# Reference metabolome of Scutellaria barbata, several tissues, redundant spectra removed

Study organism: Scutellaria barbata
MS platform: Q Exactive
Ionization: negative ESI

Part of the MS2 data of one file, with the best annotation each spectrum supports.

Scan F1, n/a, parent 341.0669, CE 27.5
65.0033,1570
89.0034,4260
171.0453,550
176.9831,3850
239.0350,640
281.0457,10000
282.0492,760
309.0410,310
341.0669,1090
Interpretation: Ion formula C18H13O7-; adduct and structure open. Confidence 0.91.
Fragment ions: m/z 341.0669 C18H13O7- precursor; m/z 281.0457 C16H9O5- loss of C2H4O2; m/z 171.0453 C11H7O2-; m/z 65.0033 C4HO-

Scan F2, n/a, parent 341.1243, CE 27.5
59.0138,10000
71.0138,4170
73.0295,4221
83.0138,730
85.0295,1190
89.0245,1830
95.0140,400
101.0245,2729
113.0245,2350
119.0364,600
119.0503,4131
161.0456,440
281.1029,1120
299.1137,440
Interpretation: Ion formula C16H21O8-; adduct and structure open. Confidence 1.00.
Fragment ions: m/z 299.1137 C14H19O7- loss of C2H2O; m/z 281.1029 C14H17O6- loss of C2H4O2; m/z 161.0456 C6H9O5-; m/z 119.0503 C8H7O-; m/z 113.0245 C5H5O3-; m/z 101.0245 C4H5O3-; m/z 95.0140 C5H3O2-; m/z 89.0245 C3H5O3-; m/z 85.0295 C4H5O2-; m/z 83.0138 C4H3O2-; m/z 73.0295 C3H5O2-; m/z 71.0138 C3H3O2-; m/z 59.0138 C2H3O2-

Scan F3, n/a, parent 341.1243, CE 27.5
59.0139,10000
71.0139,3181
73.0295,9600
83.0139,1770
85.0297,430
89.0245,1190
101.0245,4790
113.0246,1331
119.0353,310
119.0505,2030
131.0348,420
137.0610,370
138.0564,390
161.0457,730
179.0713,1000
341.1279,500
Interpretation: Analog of 2-[1-hydroxy-1-(4-methoxyphenyl)propan-2-yl]oxy-6-(hydroxymethyl)oxane-3,4,5-triol (COc1ccc(C(O)C(C)OC2OC(CO)C(O)C(O)C2O)cc1); mass difference -2.0157, -H2. So [M-H]- of C16H22O8. Treat the relationship as a lead only.
Fragment ions: m/z 341.1279 C16H21O8- precursor; m/z 179.0713 C10H11O3-; m/z 161.0457 C6H9O5-; m/z 119.0353 C4H7O4-; m/z 113.0246 C5H5O3-; m/z 101.0245 C4H5O3-; m/z 89.0245 C3H5O3-; m/z 85.0297 C4H5O2-; m/z 83.0139 C4H3O2-; m/z 73.0295 C3H5O2-; m/z 71.0139 C3H3O2-; m/z 59.0139 C2H3O2-

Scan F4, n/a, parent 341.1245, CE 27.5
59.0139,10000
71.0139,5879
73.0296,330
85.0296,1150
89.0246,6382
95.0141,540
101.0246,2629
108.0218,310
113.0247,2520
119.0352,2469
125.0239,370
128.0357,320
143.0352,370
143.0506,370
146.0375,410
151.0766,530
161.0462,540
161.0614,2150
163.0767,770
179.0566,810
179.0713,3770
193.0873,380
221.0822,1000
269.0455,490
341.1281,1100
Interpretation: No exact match. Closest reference: Hydroxytyrosol 1-O-glucoside, OCC1OC(OCCc2ccc(O)c(O)c2)C(O)C(O)C1O ([M-H]- 315.1085), shifted by +26.0157 (+C2H2). That gives C16H22O8 ([M-H]-). Likely change: C2H2 more (two carbons and a double bond). The link is tentative.
Fragment ions: m/z 341.1281 C16H21O8- precursor; m/z 179.0713 C10H11O3-; m/z 179.0566 C6H11O6-; m/z 161.0614 C10H9O2-; m/z 161.0462 C6H9O5-; m/z 143.0352 C6H7O4-; m/z 119.0352 C4H7O4-; m/z 113.0247 C5H5O3-; m/z 101.0246 C4H5O3-; m/z 95.0141 C5H3O2-; m/z 89.0246 C3H5O3-; m/z 85.0296 C4H5O2-; m/z 73.0296 C3H5O2-; m/z 71.0139 C3H3O2-; m/z 59.0139 C2H3O2-

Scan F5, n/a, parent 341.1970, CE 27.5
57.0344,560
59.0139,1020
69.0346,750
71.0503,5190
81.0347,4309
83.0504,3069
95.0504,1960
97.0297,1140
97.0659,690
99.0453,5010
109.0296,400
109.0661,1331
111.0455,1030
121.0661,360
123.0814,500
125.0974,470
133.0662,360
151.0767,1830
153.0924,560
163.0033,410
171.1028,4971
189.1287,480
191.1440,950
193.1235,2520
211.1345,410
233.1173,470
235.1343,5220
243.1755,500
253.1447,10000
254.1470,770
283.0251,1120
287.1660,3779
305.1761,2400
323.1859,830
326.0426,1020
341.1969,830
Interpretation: Ion C18H29O6-, likely [M-H]- of C18H30O6; structure open. Confidence 0.98.
Fragment ions: m/z 341.1969 C18H29O6- precursor; m/z 323.1859 C18H27O5- loss of H2O; m/z 305.1761 C18H25O4- loss of 2 H2O; m/z 287.1660 C18H23O3- loss of 3 H2O; m/z 253.1447 C14H21O4- loss of C4H8O2; m/z 243.1755 C17H23O- loss of CH6O5; m/z 235.1343 C14H19O3-; m/z 211.1345 C12H19O3-; m/z 193.1235 C12H17O2-; m/z 191.1440 C13H19O-; m/z 189.1287 C13H17O-; m/z 171.1028 C9H15O3-; m/z 153.0924 C9H13O2-; m/z 151.0767 C9H11O2-; m/z 125.0974 C8H13O-; m/z 123.0814 C8H11O-; m/z 111.0455 C6H7O2-; m/z 109.0661 C7H9O-; m/z 109.0296 C6H5O2-; m/z 99.0453 C5H7O2-; m/z 97.0659 C6H9O-; m/z 97.0297 C5H5O2-; m/z 95.0504 C6H7O-; m/z 83.0504 C5H7O-; m/z 81.0347 C5H5O-; m/z 71.0503 C4H7O-; m/z 69.0346 C4H5O-; m/z 59.0139 C2H3O2-; m/z 57.0344 C3H5O-

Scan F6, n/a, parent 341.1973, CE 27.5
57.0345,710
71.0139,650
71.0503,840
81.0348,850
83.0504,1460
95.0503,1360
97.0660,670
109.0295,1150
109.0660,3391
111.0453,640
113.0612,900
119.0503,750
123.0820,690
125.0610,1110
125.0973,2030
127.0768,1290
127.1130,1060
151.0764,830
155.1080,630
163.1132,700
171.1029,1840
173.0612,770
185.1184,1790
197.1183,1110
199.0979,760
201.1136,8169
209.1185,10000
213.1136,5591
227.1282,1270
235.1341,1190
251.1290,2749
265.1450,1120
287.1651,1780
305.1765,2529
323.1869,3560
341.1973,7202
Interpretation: Ion C18H29O6-, likely [M-H]- of C18H30O6; structure open. Confidence 0.98.
Fragment ions: m/z 341.1973 C18H29O6- precursor; m/z 323.1869 C18H27O5- loss of H2O; m/z 305.1765 C18H25O4- loss of 2 H2O; m/z 287.1651 C18H23O3- loss of 3 H2O; m/z 265.1450 C15H21O4- loss of C3H8O2; m/z 251.1290 C14H19O4- loss of C4H10O2; m/z 235.1341 C14H19O3-; m/z 227.1282 C12H19O4-; m/z 213.1136 C11H17O4-; m/z 209.1185 C12H17O3-; m/z 201.1136 C10H17O4-; m/z 199.0979 C10H15O4-; m/z 197.1183 C11H17O3-; m/z 185.1184 C10H17O3-; m/z 173.0612 C11H9O2-; m/z 171.1029 C9H15O3-; m/z 163.1132 C11H15O-; m/z 155.1080 C9H15O2-; m/z 151.0764 C9H11O2-; m/z 127.1130 C8H15O-; m/z 127.0768 C7H11O2-; m/z 125.0973 C8H13O-; m/z 125.0610 C7H9O2-; m/z 123.0820 C8H11O-; m/z 119.0503 C8H7O-; m/z 113.0612 C6H9O2-; m/z 111.0453 C6H7O2-; m/z 109.0660 C7H9O-; m/z 109.0295 C6H5O2-; m/z 97.0660 C6H9O-; m/z 95.0503 C6H7O-; m/z 83.0504 C5H7O-; m/z 81.0348 C5H5O-; m/z 71.0503 C4H7O-; m/z 71.0139 C3H3O2-; m/z 57.0345 C3H5O-

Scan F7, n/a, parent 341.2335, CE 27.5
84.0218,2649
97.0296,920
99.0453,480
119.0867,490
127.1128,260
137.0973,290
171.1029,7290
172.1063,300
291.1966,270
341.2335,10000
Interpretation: Ion C19H33O5-, likely [M-H]- of C19H34O5; structure open. Class: Fatty Acyls. Confidence 0.99.
Fragment ions: m/z 341.2335 C19H33O5- precursor; m/z 171.1029 C9H15O3-; m/z 119.0867 C9H11-; m/z 99.0453 C5H7O2-; m/z 97.0296 C5H5O2-

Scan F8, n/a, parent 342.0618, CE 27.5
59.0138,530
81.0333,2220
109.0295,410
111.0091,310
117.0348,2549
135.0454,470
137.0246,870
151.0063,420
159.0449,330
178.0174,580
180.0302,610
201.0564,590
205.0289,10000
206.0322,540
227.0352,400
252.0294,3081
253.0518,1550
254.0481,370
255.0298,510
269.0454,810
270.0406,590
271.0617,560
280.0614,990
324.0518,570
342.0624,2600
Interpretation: Ion formula C17H12NO7-; adduct and structure open. Confidence 0.90.
Fragment ions: m/z 342.0624 C17H12NO7- precursor; m/z 324.0518 C17H10NO6- loss of H2O; m/z 280.0614 C16H10NO4- loss of CH2O3; m/z 271.0617 C15H11O5- loss of C2HNO2; m/z 270.0406 C14H8NO5- loss of C3H4O2; m/z 269.0454 C15H9O5- loss of C2H3NO2; m/z 253.0518 C15H9O4- loss of C2H3NO3; m/z 227.0352 C13H7O4-; m/z 201.0564 C12H9O3-; m/z 180.0302 C8H6NO4-; m/z 137.0246 C7H5O3-; m/z 135.0454 C8H7O2-; m/z 117.0348 C8H5O-; m/z 109.0295 C6H5O2-; m/z 59.0138 C2H3O2-

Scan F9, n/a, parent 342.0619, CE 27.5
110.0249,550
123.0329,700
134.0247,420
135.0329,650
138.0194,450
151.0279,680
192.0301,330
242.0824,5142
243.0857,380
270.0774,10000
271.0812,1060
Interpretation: Best ion formula, uncertain: C17H12NO7-. Confidence 0.87.
Fragment ions: m/z 270.0774 C15H12NO4- loss of C2O3; m/z 242.0824 C14H12NO3- loss of C3O4; m/z 138.0194 C6H4NO3-; m/z 134.0247 C7H4NO2-; m/z 110.0249 C5H4NO2-

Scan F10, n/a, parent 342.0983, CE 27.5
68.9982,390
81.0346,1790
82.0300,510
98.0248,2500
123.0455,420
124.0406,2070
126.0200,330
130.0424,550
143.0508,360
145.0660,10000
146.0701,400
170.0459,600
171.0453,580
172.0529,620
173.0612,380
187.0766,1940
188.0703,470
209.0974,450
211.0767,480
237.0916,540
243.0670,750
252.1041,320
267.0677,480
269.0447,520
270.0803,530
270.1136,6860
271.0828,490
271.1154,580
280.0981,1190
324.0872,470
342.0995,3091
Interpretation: Ion C18H16NO6-, likely [M-H]- of C18H17NO6; structure open. Confidence 0.99.
Fragment ions: m/z 342.0995 C18H16NO6- precursor; m/z 324.0872 C18H14NO5- loss of H2O; m/z 280.0981 C17H14NO3- loss of CH2O3; m/z 270.1136 C16H16NO3- loss of C2O3; m/z 243.0670 C14H11O4- loss of C4H5NO2; m/z 237.0916 C16H13O2-; m/z 211.0767 C14H11O2-; m/z 209.0974 C15H13O-; m/z 187.0766 C12H11O2-; m/z 171.0453 C11H7O2-; m/z 170.0459 C7H8NO4-; m/z 145.0660 C10H9O-; m/z 124.0406 C6H6NO2-; m/z 123.0455 C7H7O2-; m/z 98.0248 C4H4NO2-; m/z 82.0300 C4H4NO-; m/z 81.0346 C5H5O-

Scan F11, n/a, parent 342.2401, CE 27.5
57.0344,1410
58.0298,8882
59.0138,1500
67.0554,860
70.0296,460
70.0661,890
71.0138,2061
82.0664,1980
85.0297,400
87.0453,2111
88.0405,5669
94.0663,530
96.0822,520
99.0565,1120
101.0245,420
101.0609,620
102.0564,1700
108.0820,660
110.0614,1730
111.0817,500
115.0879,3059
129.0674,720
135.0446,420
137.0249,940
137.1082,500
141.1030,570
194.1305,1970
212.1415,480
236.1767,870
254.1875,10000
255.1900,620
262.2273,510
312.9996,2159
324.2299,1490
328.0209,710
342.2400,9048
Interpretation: Best ion formula, uncertain: C17H32N3O4-. Confidence 0.77.
Fragment ions: m/z 342.2400 C17H32N3O4- precursor; m/z 324.2299 C17H30N3O3- loss of H2O; m/z 254.1875 C13H24N3O2- loss of C4H8O2; m/z 236.1767 C13H22N3O-; m/z 212.1415 C10H18N3O2-; m/z 194.1305 C10H16N3O-; m/z 141.1030 C7H13N2O-; m/z 137.1082 C8H13N2-; m/z 137.0249 C7H5O3-; m/z 135.0446 C8H7O2-; m/z 129.0674 C5H9N2O2-; m/z 115.0879 C5H11N2O-; m/z 111.0817 C7H11O-; m/z 110.0614 C6H8NO-; m/z 108.0820 C7H10N-; m/z 102.0564 C4H8NO2-; m/z 101.0609 C5H9O2-; m/z 101.0245 C4H5O3-; m/z 99.0565 C4H7N2O-; m/z 96.0822 C6H10N-; m/z 94.0663 C6H8N-; m/z 88.0405 C3H6NO2-; m/z 87.0453 C4H7O2-; m/z 85.0297 C4H5O2-; m/z 82.0664 C5H8N-; m/z 71.0138 C3H3O2-; m/z 70.0661 C4H8N-; m/z 70.0296 C3H4NO-; m/z 67.0554 C5H7-; m/z 59.0138 C2H3O2-; m/z 58.0298 C2H4NO-; m/z 57.0344 C3H5O-

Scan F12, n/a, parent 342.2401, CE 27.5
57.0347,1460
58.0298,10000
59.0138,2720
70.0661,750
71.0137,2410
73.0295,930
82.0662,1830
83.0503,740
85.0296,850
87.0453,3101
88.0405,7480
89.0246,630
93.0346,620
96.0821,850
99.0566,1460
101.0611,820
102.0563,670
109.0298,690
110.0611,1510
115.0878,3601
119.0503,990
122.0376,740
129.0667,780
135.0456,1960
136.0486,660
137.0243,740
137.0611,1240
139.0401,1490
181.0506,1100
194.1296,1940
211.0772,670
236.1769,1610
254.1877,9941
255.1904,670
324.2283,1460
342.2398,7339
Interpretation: Best ion formula, uncertain: C17H32N3O4-. Confidence 0.77.
Fragment ions: m/z 342.2398 C17H32N3O4- precursor; m/z 254.1877 C13H24N3O2- loss of C4H8O2; m/z 236.1769 C13H22N3O-; m/z 194.1296 C10H16N3O-; m/z 181.0506 C9H9O4-; m/z 139.0401 C7H7O3-; m/z 137.0611 C8H9O2-; m/z 137.0243 C7H5O3-; m/z 135.0456 C8H7O2-; m/z 129.0667 C5H9N2O2-; m/z 119.0503 C8H7O-; m/z 115.0878 C5H11N2O-; m/z 110.0611 C6H8NO-; m/z 109.0298 C6H5O2-; m/z 102.0563 C4H8NO2-; m/z 101.0611 C5H9O2-; m/z 99.0566 C4H7N2O-; m/z 96.0821 C6H10N-; m/z 93.0346 C6H5O-; m/z 89.0246 C3H5O3-; m/z 88.0405 C3H6NO2-; m/z 87.0453 C4H7O2-; m/z 85.0296 C4H5O2-; m/z 83.0503 C5H7O-; m/z 82.0662 C5H8N-; m/z 73.0295 C3H5O2-; m/z 71.0137 C3H3O2-; m/z 70.0661 C4H8N-; m/z 59.0138 C2H3O2-; m/z 58.0298 C2H4NO-; m/z 57.0347 C3H5O-

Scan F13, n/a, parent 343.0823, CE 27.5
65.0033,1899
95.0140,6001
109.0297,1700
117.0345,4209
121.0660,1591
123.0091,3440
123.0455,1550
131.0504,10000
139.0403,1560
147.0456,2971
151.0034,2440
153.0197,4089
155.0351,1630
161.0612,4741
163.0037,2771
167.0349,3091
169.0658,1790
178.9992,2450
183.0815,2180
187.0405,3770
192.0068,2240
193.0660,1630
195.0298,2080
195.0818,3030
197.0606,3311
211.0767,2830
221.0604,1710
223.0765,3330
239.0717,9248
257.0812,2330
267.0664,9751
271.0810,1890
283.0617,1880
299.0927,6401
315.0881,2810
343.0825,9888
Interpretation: Ion formula C18H15O7-; adduct and structure open. Confidence 1.00.
Fragment ions: m/z 343.0825 C18H15O7- precursor; m/z 315.0881 C17H15O6- loss of CO; m/z 299.0927 C17H15O5- loss of CO2; m/z 283.0617 C16H11O5- loss of C2H4O2; m/z 267.0664 C16H11O4- loss of C2H4O3; m/z 239.0717 C15H11O3-; m/z 223.0765 C15H11O2-; m/z 221.0604 C15H9O2-; m/z 211.0767 C14H11O2-; m/z 197.0606 C13H9O2-; m/z 195.0818 C14H11O-; m/z 195.0298 C9H7O5-; m/z 193.0660 C14H9O-; m/z 187.0405 C11H7O3-; m/z 183.0815 C13H11O-; m/z 169.0658 C12H9O-; m/z 167.0349 C8H7O4-; m/z 161.0612 C10H9O2-; m/z 155.0351 C7H7O4-; m/z 153.0197 C7H5O4-; m/z 147.0456 C9H7O2-; m/z 139.0403 C7H7O3-; m/z 131.0504 C9H7O-; m/z 123.0455 C7H7O2-; m/z 121.0660 C8H9O-; m/z 117.0345 C8H5O-; m/z 109.0297 C6H5O2-; m/z 95.0140 C5H3O2-; m/z 65.0033 C4HO-

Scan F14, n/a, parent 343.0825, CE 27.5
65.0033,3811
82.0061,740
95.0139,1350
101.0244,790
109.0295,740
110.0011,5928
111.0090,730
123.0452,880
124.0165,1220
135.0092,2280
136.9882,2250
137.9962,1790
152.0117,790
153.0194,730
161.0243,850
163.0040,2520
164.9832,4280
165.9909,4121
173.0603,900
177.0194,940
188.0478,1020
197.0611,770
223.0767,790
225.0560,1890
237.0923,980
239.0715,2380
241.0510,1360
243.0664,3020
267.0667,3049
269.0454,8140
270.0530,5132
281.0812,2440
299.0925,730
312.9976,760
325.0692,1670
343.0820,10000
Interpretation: Ion formula C18H15O7-; adduct and structure open. Confidence 1.00.
Fragment ions: m/z 343.0820 C18H15O7- precursor; m/z 299.0925 C17H15O5- loss of CO2; m/z 270.0530 C15H10O5-•; m/z 269.0454 C15H9O5- loss of C3H6O2; m/z 267.0667 C16H11O4- loss of C2H4O3; m/z 243.0664 C14H11O4-; m/z 241.0510 C14H9O4-; m/z 239.0715 C15H11O3-; m/z 237.0923 C16H13O2-; m/z 225.0560 C14H9O3-; m/z 223.0767 C15H11O2-; m/z 197.0611 C13H9O2-; m/z 188.0478 C11H8O3-•; m/z 177.0194 C9H5O4-; m/z 173.0603 C11H9O2-; m/z 161.0243 C9H5O3-; m/z 153.0194 C7H5O4-; m/z 124.0165 C6H4O3-•; m/z 123.0452 C7H7O2-; m/z 111.0090 C5H3O3-; m/z 109.0295 C6H5O2-; m/z 101.0244 C4H5O3-; m/z 95.0139 C5H3O2-; m/z 65.0033 C4HO-

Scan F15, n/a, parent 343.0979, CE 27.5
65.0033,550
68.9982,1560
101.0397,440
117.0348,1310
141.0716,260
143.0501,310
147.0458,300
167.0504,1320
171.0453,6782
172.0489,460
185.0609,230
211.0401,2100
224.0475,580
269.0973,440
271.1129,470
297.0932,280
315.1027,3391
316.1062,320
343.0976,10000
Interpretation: Ion formula C22H15O4-; adduct and structure open. Confidence 0.99.
Fragment ions: m/z 343.0976 C22H15O4- precursor; m/z 315.1027 C21H15O3- loss of CO; m/z 297.0932 C21H13O2- loss of CH2O2; m/z 271.1129 C20H15O- loss of C2O3; m/z 269.0973 C20H13O- loss of C2H2O3; m/z 211.0401 C13H7O3-; m/z 171.0453 C11H7O2-; m/z 167.0504 C12H7O-; m/z 147.0458 C9H7O2-; m/z 143.0501 C10H7O-; m/z 117.0348 C8H5O-; m/z 101.0397 C8H5-; m/z 68.9982 C3HO2-; m/z 65.0033 C4HO-

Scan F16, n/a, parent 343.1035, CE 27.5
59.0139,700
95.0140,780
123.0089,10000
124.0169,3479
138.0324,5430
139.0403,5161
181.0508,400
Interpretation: Ion C15H19O9-, likely [M-H]- of C15H20O9; structure open. Class: Organooxygen compounds. Confidence 1.00.
Fragment ions: m/z 181.0508 C9H9O4-; m/z 139.0403 C7H7O3-; m/z 138.0324 C7H6O3-•; m/z 124.0169 C6H4O3-•; m/z 95.0140 C5H3O2-; m/z 59.0139 C2H3O2-
Candidates for C15H20O9 [M-H]-, with the chance of each: COc1cc(OC2OC(COC(C)=O)C(O)C(O)C2O)ccc1O (in silico), p=8%; COc1cc(O)ccc1OC1OC(COC(C)=O)C(O)C(O)C1O (in silico), p=5%; COc1cc(OC2OC(CO)C(O)C(O)C2OC(C)=O)ccc1O (in silico), p=3%; none of these, p=84%

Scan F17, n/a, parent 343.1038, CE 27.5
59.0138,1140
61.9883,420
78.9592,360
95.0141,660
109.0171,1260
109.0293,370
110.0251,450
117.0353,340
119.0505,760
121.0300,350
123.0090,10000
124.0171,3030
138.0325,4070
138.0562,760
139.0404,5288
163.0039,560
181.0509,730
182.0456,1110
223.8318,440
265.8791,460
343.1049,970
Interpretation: Ion C15H19O9-, likely [M-H]- of C15H20O9; structure open. Class: Organooxygen compounds. Confidence 0.97.
Fragment ions: m/z 343.1049 C15H19O9- precursor; m/z 181.0509 C9H9O4-; m/z 139.0404 C7H7O3-; m/z 138.0325 C7H6O3-•; m/z 124.0171 C6H4O3-•; m/z 119.0505 C8H7O-; m/z 95.0141 C5H3O2-; m/z 59.0138 C2H3O2-
Candidates for C15H20O9 [M-H]-, with the chance of each: COc1cc(OC2OC(COC(C)=O)C(O)C(O)C2O)ccc1O (in silico), p=8%; COc1cc(O)ccc1OC1OC(COC(C)=O)C(O)C(O)C1O (in silico), p=5%; COc1cc(OC2OC(CO)C(O)C(O)C2OC(C)=O)ccc1O (in silico), p=3%; none of these, p=84%

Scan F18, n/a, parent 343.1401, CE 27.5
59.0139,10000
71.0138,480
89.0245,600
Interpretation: Ion C16H23O8-, likely [M-H]- of C16H24O8; structure open. Confidence 0.91.
Fragment ions: m/z 89.0245 C3H5O3-; m/z 71.0138 C3H3O2-; m/z 59.0139 C2H3O2-
